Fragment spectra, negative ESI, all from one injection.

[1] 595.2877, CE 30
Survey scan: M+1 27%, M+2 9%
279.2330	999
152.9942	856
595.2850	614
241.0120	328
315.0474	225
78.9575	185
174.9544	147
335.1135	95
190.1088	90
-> lysophosphatidylinositol; LPI 18:2; C27H49O12P; [M-H]-. RT = 539 s.
Peak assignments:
- m/z 241.0120 C6H10O8P-
- m/z 279.2330 C18H31O2-
- m/z 595.2850 C27H48O12P- precursor

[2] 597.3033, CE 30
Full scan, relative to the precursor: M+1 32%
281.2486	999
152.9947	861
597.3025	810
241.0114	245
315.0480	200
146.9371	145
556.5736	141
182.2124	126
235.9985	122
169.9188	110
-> [M-H]- of LPI 18:1, C27H51O12P (rule-based lipid annotation). RT = 702 s.
Peak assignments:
- m/z 281.2486 C18H33O2-
- m/z 597.3025 C27H50O12P- precursor

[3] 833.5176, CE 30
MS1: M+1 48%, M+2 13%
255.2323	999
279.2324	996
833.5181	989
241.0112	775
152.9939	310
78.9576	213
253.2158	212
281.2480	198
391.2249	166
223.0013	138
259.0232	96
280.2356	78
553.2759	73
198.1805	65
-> Fragments are those of a phosphatidylinositol. Mass fits PI 16:0_18:2, C43H79O13P, as [M-H]-. RT = 1851 s.
Peak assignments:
- m/z 223.0013 C6H8O7P-
- m/z 259.0232 C6H12O9P-
- m/z 833.5181 C43H78O13P- precursor

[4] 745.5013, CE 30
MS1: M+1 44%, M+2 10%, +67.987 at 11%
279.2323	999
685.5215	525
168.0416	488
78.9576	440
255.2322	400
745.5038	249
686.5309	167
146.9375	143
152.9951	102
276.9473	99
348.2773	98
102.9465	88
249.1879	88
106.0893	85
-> Head-group and chain ions give phosphatidylglycerol (or its isomer BMP): PG 16:0_18:2, C40H75O10P, [M-H]-. RT = 1892 s

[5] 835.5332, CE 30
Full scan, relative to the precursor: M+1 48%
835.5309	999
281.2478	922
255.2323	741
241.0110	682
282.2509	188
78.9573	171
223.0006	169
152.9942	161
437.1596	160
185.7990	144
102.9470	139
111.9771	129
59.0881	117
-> Lipid: PI 16:0_18:1 (C43H81O13P, [M-H]-). RT = 1926 s.
Peak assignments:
- m/z 437.1596 C18H30O10P-
- m/z 835.5309 C43H80O13P- precursor

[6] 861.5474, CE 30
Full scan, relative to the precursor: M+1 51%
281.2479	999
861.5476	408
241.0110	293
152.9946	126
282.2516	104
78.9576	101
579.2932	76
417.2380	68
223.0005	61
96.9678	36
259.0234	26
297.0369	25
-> Level 3: PI 18:1_18:1 | C45H83O13P | [M-H]-. RT = 1966 s

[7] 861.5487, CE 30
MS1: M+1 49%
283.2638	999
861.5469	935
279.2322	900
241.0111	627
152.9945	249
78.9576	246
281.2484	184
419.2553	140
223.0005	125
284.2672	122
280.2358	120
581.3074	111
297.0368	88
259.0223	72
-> Lipid: PI 18:0_18:2 (C45H83O13P, [M-H]-). RT = 1988 s.
Peak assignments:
- m/z 259.0223 C6H12O9P-
- m/z 281.2484 C18H33O2-
- m/z 861.5469 C45H82O13P- precursor

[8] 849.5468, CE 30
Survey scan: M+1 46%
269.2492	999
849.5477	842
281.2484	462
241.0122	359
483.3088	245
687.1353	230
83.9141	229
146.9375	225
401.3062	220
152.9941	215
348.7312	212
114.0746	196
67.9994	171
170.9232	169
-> Fragments are those of a phosphatidylinositol. Mass fits PI 17:0_18:1, C44H83O13P, as [M-H]-. RT = 1990 s.
Peak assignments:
- m/z 241.0122 C6H10O8P-
- m/z 269.2492 C17H33O2-
- m/z 281.2484 C18H33O2-
- m/z 401.3062 C26H41O3-
- m/z 849.5477 C44H82O13P- precursor

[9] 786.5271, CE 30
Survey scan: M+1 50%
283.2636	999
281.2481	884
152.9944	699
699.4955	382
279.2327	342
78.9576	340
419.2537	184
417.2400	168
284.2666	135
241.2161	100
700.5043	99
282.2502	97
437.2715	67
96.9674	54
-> Fragments are those of a phosphatidylserine. Mass fits PS 36:2, C42H78NO10P, as [M-H]-. RT = 2026 s.
Peak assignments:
- m/z 279.2327 C18H31O2-

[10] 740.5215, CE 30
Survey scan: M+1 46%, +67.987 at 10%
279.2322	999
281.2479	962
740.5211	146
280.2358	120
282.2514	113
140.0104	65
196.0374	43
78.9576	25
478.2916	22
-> Level 3: PE 18:1_18:2 | C41H76NO8P | [M-H]-. RT = 2047 s

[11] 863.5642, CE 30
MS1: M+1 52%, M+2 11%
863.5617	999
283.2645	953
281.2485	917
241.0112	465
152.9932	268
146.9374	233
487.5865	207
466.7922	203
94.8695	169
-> PI 18:0_18:1, C45H85O13P, [M-H]-; phosphatidylinositol by its class-specific fragments. RT = 2074 s.
Peak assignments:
- m/z 281.2485 C18H33O2-
- m/z 283.2645 C18H35O2-
- m/z 863.5617 C45H84O13P- precursor

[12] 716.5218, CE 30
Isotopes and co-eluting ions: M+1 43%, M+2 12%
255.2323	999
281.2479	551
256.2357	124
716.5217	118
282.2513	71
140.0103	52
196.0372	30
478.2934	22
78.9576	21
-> PE 16:0_18:1, C39H76NO8P, [M-H]-; phosphatidylethanolamine by its class-specific fragments. Chain lengths come from the fragments; sn-positions and double-bond positions are open. RT = 2110 s

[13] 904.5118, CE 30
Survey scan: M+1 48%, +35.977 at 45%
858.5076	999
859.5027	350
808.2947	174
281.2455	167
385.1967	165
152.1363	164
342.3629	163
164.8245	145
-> No annotation. RT = 2135 s

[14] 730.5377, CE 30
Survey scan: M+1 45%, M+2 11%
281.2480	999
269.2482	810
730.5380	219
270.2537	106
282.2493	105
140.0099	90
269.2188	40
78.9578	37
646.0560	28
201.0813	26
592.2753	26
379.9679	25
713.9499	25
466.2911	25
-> Lipid: PE 17:0_18:1 (C40H78NO8P, [M-H]-). RT = 2150 s

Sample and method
Organism listed for the study: Reticulitermes speratus
Mass spectrometer: Q Exactive
This injection: organism: Reticulitermes speratus; isolate: WMC_MT548; tissue: Worker midgut content
Accession: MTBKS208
